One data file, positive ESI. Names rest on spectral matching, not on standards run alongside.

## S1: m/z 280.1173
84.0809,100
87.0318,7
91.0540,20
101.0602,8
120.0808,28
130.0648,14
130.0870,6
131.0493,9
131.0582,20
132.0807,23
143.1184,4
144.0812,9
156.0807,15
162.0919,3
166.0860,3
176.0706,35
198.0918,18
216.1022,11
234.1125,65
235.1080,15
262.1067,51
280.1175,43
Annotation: Ion formula C14H18NO5+; adduct and structure open. Retention 0.5 min.
Fragment ions: 84.0809: C5H10N+ | 91.0540: C7H7+ | 101.0602: C5H9O2+ | 120.0808: C8H10N+ | 130.0648: C9H8N+ | 130.0870: C6H12NO2+ | 131.0493: C9H7O+ | 132.0807: C9H10N+ | 144.0812: C10H10N+ | 156.0807: C11H10N+ | 176.0706: C10H10NO2+ | 198.0918: C13H12NO+ | 216.1022: C13H14NO2+ | 234.1125: C13H16NO3+ | 262.1067: C14H16NO4+ | 280.1175: C14H18NO5+ precursor

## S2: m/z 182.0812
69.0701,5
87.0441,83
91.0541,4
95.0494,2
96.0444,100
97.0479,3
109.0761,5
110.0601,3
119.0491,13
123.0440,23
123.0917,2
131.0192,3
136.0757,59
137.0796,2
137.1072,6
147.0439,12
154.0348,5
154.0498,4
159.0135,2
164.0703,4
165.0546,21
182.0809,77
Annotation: Ion formula C9H12NO3+; adduct and structure open. Retention 0.4 min.
Fragment ions: 69.0701: C5H9+ | 87.0441: C4H7O2+ | 91.0541: C7H7+ | 96.0444: C5H6NO+ | 119.0491: C8H7O+ | 123.0440: C7H7O2+ | 136.0757: C8H10NO+ | 147.0439: C9H7O2+ | 164.0703: C9H10NO2+ | 165.0546: C9H9O3+ | 182.0809: C9H12NO3+ precursor

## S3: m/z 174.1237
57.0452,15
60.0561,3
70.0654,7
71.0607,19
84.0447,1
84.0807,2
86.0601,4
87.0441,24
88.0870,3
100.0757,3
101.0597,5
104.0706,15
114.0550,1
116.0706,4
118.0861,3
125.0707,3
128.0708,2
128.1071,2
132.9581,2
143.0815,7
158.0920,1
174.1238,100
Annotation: C7H16N3O2+; most likely C7H15N3O2 as [M+H]+. No structure assigned. Likely class: Carboxylic acids and derivatives. Retention 0.4 min.
Possible structures for C7H15N3O2 [M+H]+ (probability): CN=C(NC)NCCCC(=O)O (in silico) (21%) | other (79%)
Fragment ions: 57.0452: C2H5N2+ | 70.0654: C4H8N+ | 71.0607: C3H7N2+ | 84.0447: C4H6NO+ | 84.0807: C5H10N+ | 86.0601: C4H8NO+ | 87.0441: C4H7O2+ | 88.0870: C3H10N3+ | 100.0757: C5H10NO+ | 101.0597: C5H9O2+ | 104.0706: C4H10NO2+ | 114.0550: C5H8NO2+ | 116.0706: C5H10NO2+ | 118.0861: C5H12NO2+ | 125.0707: C6H9N2O+ | 128.0708: C6H10NO2+ | 143.0815: C6H11N2O2+ | 158.0920: C6H12N3O2+ | 174.1238: C7H16N3O2+ precursor

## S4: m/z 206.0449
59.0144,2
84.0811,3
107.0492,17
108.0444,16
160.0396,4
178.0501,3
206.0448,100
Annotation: Best ion formula, uncertain: C10H8NO4+. Retention 0.6 min.
Possible structures for C10H7NO4 [M+H]+ (probability): xanthurenic acid, O=C(O)c1cc(O)c2cccc(O)c2n1 (42%) | other (58%)
Fragment ions: 107.0492: C7H7O+ | 108.0444: C6H6NO+ | 160.0396: C9H6NO2+ | 178.0501: C9H8NO3+ | 206.0448: C10H8NO4+ precursor

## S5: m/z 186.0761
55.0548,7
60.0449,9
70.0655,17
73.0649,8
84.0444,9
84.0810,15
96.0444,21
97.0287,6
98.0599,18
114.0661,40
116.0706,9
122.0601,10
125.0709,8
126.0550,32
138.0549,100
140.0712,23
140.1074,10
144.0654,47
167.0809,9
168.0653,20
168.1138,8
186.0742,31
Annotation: Ion formula C8H12NO4+; adduct and structure open. Retention 0.4 min.
Possible structures (probability): N-acetylglucosamine, CC(=O)NC1C(O)OC(CO)C(O)C1O as [M+H-2H2O]+ (28%) | CC(=O)NC1=CC(O)C(CO)OC1O as [M+H-H2O]+ (7%) | CC(=O)NC1C2OCC(O2)C(O)C1O as [M+H-H2O]+ (6%) | N-Acetyl-D-Mannosamine, CC(=O)NC(C=O)C(O)C(O)C(O)CO as [M+H-2H2O]+ (5%) | CC(=O)NC1C(O)OC2COC1C2O as [M+H-H2O]+ (3%) | other (51%)
Fragment ions: 55.0548: C4H7+ | 60.0449: C2H6NO+ | 70.0655: C4H8N+ | 73.0649: C4H9O+ | 84.0444: C4H6NO+ | 84.0810: C5H10N+ | 96.0444: C5H6NO+ | 97.0287: C5H5O2+ | 98.0599: C5H8NO+ | 122.0601: C7H8NO+ | 126.0550: C6H8NO2+ | 138.0549: C7H8NO2+ | 140.0712: C7H10NO2+ | 144.0654: C6H10NO3+ | 168.0653: C8H10NO3+ | 186.0742: C8H12NO4+ precursor

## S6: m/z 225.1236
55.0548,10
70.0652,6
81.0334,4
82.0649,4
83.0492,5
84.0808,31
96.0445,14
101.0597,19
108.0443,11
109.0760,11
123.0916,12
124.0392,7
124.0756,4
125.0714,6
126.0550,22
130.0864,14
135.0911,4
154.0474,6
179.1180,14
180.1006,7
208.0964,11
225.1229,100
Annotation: C11H17N2O3+; most likely C11H16N2O3 as [M+H]+. No structure assigned. Retention 0.4 min.
Fragment ions: 55.0548: C4H7+ | 70.0652: C4H8N+ | 81.0334: C5H5O+ | 82.0649: C5H8N+ | 83.0492: C5H7O+ | 84.0808: C5H10N+ | 96.0445: C5H6NO+ | 101.0597: C5H9O2+ | 108.0443: C6H6NO+ | 109.0760: C6H9N2+ | 123.0916: C7H11N2+ | 124.0392: C6H6NO2+ | 124.0756: C7H10NO+ | 125.0714: C6H9N2O+ | 126.0550: C6H8NO2+ | 130.0864: C6H12NO2+ | 135.0911: C8H11N2+ | 179.1180: C10H15N2O+ | 208.0964: C11H14NO3+ | 225.1229: C11H17N2O3+ precursor

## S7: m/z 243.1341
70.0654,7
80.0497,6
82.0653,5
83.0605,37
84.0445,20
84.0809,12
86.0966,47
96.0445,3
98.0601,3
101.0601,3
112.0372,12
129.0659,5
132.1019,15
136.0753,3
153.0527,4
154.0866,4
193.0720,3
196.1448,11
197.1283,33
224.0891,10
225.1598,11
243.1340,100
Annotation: Ion formula C11H19N2O4+; adduct and structure open. Retention 0.6 min.
Fragment ions: 70.0654: C4H8N+ | 80.0497: C5H6N+ | 82.0653: C5H8N+ | 83.0605: C4H7N2+ | 84.0445: C4H6NO+ | 84.0809: C5H10N+ | 86.0966: C5H12N+ | 96.0445: C5H6NO+ | 98.0601: C5H8NO+ | 101.0601: C5H9O2+ | 129.0659: C5H9N2O2+ | 132.1019: C6H14NO2+ | 136.0753: C8H10NO+ | 154.0866: C8H12NO2+ | 197.1283: C10H17N2O2+ | 243.1340: C11H19N2O4+ precursor

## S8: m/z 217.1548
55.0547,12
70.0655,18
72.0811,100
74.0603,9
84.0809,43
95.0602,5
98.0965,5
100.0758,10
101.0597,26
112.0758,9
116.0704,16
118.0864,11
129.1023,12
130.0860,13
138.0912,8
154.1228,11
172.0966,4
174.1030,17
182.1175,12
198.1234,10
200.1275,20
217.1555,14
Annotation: C10H21N2O3+; most likely C10H20N2O3 as [M+H]+. No structure assigned. Likely class: Carboxylic acids and derivatives. Retention 0.4 min.
Fragment ions: 55.0547: C4H7+ | 70.0655: C4H8N+ | 72.0811: C4H10N+ | 74.0603: C3H8NO+ | 84.0809: C5H10N+ | 95.0602: C5H7N2+ | 98.0965: C6H12N+ | 100.0758: C5H10NO+ | 101.0597: C5H9O2+ | 112.0758: C6H10NO+ | 116.0704: C5H10NO2+ | 118.0864: C5H12NO2+ | 129.1023: C6H13N2O+ | 130.0860: C6H12NO2+ | 138.0912: C8H12NO+ | 154.1228: C9H16NO+ | 172.0966: C8H14NO3+ | 182.1175: C10H16NO2+ | 200.1275: C10H18NO3+ | 217.1555: C10H21N2O3+ precursor

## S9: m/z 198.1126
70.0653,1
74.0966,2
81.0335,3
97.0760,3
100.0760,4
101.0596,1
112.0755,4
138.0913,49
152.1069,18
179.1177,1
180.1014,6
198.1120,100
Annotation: Ion formula C10H16NO3+; adduct and structure open. Retention 0.6 min.
Fragment ions: 74.0966: C4H12N+ | 81.0335: C5H5O+ | 100.0760: C5H10NO+ | 112.0755: C6H10NO+ | 138.0913: C8H12NO+ | 152.1069: C9H14NO+ | 180.1014: C10H14NO2+ | 198.1120: C10H16NO3+ precursor

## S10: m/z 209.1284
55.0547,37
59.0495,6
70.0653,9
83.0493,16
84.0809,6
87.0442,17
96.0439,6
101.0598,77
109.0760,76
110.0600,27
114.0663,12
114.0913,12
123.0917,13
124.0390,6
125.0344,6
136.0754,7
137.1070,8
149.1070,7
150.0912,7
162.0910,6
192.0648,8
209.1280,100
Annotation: Best ion formula, uncertain: C11H17N2O2+. Retention 0.4 min.
Fragment ions: 55.0547: C4H7+ | 59.0495: C3H7O+ | 70.0653: C4H8N+ | 83.0493: C5H7O+ | 84.0809: C5H10N+ | 87.0442: C4H7O2+ | 96.0439: C5H6NO+ | 101.0598: C5H9O2+ | 109.0760: C6H9N2+ | 110.0600: C6H8NO+ | 114.0913: C6H12NO+ | 123.0917: C7H11N2+ | 124.0390: C6H6NO2+ | 125.0344: C5H5N2O2+ | 136.0754: C8H10NO+ | 137.1070: C8H13N2+ | 149.1070: C9H13N2+ | 150.0912: C9H12NO+ | 162.0910: C10H12NO+ | 209.1280: C11H17N2O2+ precursor

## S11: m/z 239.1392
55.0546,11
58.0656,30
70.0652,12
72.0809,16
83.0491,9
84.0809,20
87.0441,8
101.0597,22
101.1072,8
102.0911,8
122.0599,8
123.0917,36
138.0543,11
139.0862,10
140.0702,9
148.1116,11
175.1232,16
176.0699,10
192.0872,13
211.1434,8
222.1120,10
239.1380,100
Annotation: Ion formula C12H19N2O3+; adduct and structure open. Retention 0.5 min.
Fragment ions: 55.0546: C4H7+ | 58.0656: C3H8N+ | 70.0652: C4H8N+ | 72.0809: C4H10N+ | 83.0491: C5H7O+ | 84.0809: C5H10N+ | 87.0441: C4H7O2+ | 101.0597: C5H9O2+ | 101.1072: C5H13N2+ | 102.0911: C5H12NO+ | 122.0599: C7H8NO+ | 123.0917: C7H11N2+ | 138.0543: C7H8NO2+ | 139.0862: C7H11N2O+ | 140.0702: C7H10NO2+ | 148.1116: C10H14N+ | 175.1232: C11H15N2+ | 176.0699: C10H10NO2+ | 211.1434: C11H19N2O2+ | 222.1120: C12H16NO3+ | 239.1380: C12H19N2O3+ precursor

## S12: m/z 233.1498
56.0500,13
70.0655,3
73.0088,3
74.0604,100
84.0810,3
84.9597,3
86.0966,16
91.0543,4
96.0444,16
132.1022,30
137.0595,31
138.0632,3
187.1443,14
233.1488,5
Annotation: C10H21N2O4+; most likely C10H20N2O4 as [M+H]+. No structure assigned. Likely class: Carboxylic acids and derivatives. Retention 0.6 min.
Fragment ions: 56.0500: C3H6N+ | 74.0604: C3H8NO+ | 86.0966: C5H12N+ | 96.0444: C5H6NO+ | 132.1022: C6H14NO2+ | 137.0595: C8H9O2+ | 187.1443: C9H19N2O2+ | 233.1488: C10H21N2O4+ precursor

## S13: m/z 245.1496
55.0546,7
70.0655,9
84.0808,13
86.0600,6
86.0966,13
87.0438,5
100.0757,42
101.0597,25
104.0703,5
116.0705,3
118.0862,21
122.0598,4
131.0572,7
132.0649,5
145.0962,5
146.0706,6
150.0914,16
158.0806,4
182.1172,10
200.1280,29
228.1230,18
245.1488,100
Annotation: Ion formula C11H21N2O4+; adduct and structure open. Likely class: Carboxylic acids and derivatives. Retention 0.5 min.
Fragment ions: 55.0546: C4H7+ | 70.0655: C4H8N+ | 84.0808: C5H10N+ | 86.0600: C4H8NO+ | 86.0966: C5H12N+ | 87.0438: C4H7O2+ | 100.0757: C5H10NO+ | 101.0597: C5H9O2+ | 104.0703: C4H10NO2+ | 116.0705: C5H10NO2+ | 118.0862: C5H12NO2+ | 122.0598: C7H8NO+ | 132.0649: C5H10NO3+ | 150.0914: C9H12NO+ | 158.0806: C7H12NO3+ | 182.1172: C10H16NO2+ | 200.1280: C10H18NO3+ | 228.1230: C11H18NO4+ | 245.1488: C11H21N2O4+ precursor

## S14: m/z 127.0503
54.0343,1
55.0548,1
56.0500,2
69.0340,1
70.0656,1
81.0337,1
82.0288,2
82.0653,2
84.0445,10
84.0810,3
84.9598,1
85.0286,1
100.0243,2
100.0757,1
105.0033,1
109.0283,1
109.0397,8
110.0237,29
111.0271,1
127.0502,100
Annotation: [M+H]+, C5H6N2O2, Cc1cnc(O)nc1O, Thymine [level 2]. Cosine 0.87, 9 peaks. Retention 0.5 min.
Fragment ions: 54.0343: C3H4N+ | 56.0500: C3H6N+ | 82.0288: C4H4NO+ | 84.0445: C4H6NO+ | 109.0397: C5H5N2O+ | 110.0237: C5H4NO2+ | 127.0502: C5H7N2O2+ precursor

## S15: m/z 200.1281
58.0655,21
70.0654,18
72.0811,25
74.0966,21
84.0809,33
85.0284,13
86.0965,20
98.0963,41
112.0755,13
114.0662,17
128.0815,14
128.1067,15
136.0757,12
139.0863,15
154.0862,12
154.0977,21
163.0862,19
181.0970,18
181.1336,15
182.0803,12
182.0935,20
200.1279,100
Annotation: Ion formula C10H18NO3+; adduct and structure open. Retention 0.4 min.
Fragment ions: 58.0655: C3H8N+ | 70.0654: C4H8N+ | 72.0811: C4H10N+ | 74.0966: C4H12N+ | 84.0809: C5H10N+ | 85.0284: C4H5O2+ | 86.0965: C5H12N+ | 98.0963: C6H12N+ | 112.0755: C6H10NO+ | 128.1067: C7H14NO+ | 136.0757: C8H10NO+ | 154.0862: C8H12NO2+ | 182.0935: C10H14O3+• | 200.1279: C10H18NO3+ precursor

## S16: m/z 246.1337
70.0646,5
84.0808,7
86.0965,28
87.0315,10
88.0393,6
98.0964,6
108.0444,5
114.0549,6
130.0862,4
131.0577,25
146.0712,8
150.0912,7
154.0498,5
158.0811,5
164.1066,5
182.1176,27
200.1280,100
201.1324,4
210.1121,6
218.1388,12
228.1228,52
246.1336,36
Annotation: Ion formula C11H20NO5+; adduct and structure open. Likely class: Carboxylic acids and derivatives. Retention 0.4 min.
Fragment ions: 70.0646: C4H8N+ | 84.0808: C5H10N+ | 86.0965: C5H12N+ | 88.0393: C3H6NO2+ | 98.0964: C6H12N+ | 108.0444: C6H6NO+ | 114.0549: C5H8NO2+ | 130.0862: C6H12NO2+ | 150.0912: C9H12NO+ | 158.0811: C7H12NO3+ | 164.1066: C10H14NO+ | 182.1176: C10H16NO2+ | 200.1280: C10H18NO3+ | 210.1121: C11H16NO3+ | 218.1388: C10H20NO4+ | 228.1228: C11H18NO4+ | 246.1336: C11H20NO5+ precursor

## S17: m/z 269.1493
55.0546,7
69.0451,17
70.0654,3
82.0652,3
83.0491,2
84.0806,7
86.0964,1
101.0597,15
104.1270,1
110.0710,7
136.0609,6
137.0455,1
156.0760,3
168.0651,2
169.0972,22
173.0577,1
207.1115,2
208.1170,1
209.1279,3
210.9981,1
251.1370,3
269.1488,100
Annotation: Ion formula C13H21N2O4+; adduct and structure open. Another ion of the same compound would help confirm this. Retention 0.5 min.
Fragment ions: 55.0546: C4H7+ | 69.0451: C3H5N2+ | 70.0654: C4H8N+ | 82.0652: C5H8N+ | 83.0491: C5H7O+ | 84.0806: C5H10N+ | 86.0964: C5H12N+ | 101.0597: C5H9O2+ | 136.0609: C4H10NO4+ | 168.0651: C8H10NO3+ | 169.0972: C8H13N2O2+ | 209.1279: C11H17N2O2+ | 269.1488: C13H21N2O4+ precursor

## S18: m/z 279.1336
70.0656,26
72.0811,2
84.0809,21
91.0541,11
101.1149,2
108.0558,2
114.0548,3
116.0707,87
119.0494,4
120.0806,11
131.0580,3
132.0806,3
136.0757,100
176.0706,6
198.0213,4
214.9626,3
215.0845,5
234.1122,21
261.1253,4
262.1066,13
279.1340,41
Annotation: Level 2: tyrosyl-proline | C14H18N2O4 | [M+H]+ | NC(Cc1ccc(O)cc1)C(=O)N1CCCC1C(=O)O. Compound class: Carboxylic acids and derivatives. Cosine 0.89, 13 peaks. Retention 0.6 min.
Fragment ions: 70.0656: C4H8N+ pyrrolinium (proline/pyrrolidine immonium) | 72.0811: C4H10N+ | 84.0809: C5H10N+ | 91.0541: C7H7+ benzyl/tropylium | 114.0548: C5H8NO2+ | 116.0707: C5H10NO2+ | 119.0494: C8H7O+ | 120.0806: C8H10N+ phenylalanine immonium | 132.0806: C9H10N+ | 136.0757: C8H10NO+ tyrosine immonium | 176.0706: C10H10NO2+ | 234.1122: C13H16NO3+ | 262.1066: C14H16NO4+ | 279.1340: C14H19N2O4+ precursor

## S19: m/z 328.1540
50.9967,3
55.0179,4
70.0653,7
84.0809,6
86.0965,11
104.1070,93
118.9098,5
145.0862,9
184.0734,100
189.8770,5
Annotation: Formula only (level 4): C19H21NO4, [M+H]+. Retention 0.6 min.
Fragment ions: 70.0653: C4H8N+ | 84.0809: C5H10N+ | 86.0965: C5H12N+ | 104.1070: C5H14NO+ | 145.0862: C7H13O3+ | 184.0734: C9H12O4+•

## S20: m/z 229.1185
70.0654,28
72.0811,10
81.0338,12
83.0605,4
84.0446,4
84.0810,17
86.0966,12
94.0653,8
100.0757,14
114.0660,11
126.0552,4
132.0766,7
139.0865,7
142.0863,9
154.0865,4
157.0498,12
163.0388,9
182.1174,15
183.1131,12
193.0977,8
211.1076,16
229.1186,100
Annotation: Ion formula C10H17N2O4+; adduct and structure open. Likely class: Carboxylic acids and derivatives. Retention 0.4 min.
Fragment ions: 70.0654: C4H8N+ | 72.0811: C4H10N+ | 81.0338: C5H5O+ | 83.0605: C4H7N2+ | 84.0446: C4H6NO+ | 84.0810: C5H10N+ | 86.0966: C5H12N+ | 94.0653: C6H8N+ | 100.0757: C5H10NO+ | 126.0552: C6H8NO2+ | 139.0865: C7H11N2O+ | 142.0863: C7H12NO2+ | 154.0865: C8H12NO2+ | 157.0498: C7H9O4+ | 183.1131: C9H15N2O2+ | 193.0977: C10H13N2O2+ | 211.1076: C10H15N2O3+ | 229.1186: C10H17N2O4+ precursor

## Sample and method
Species: Rattus norvegicus
Acquired on: Q Exactive
Method: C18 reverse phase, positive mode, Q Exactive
Setting: site MI
Material: cecum
Extract: 50% MeOH
Title: CMI - SEED - Cecum Metabolomics
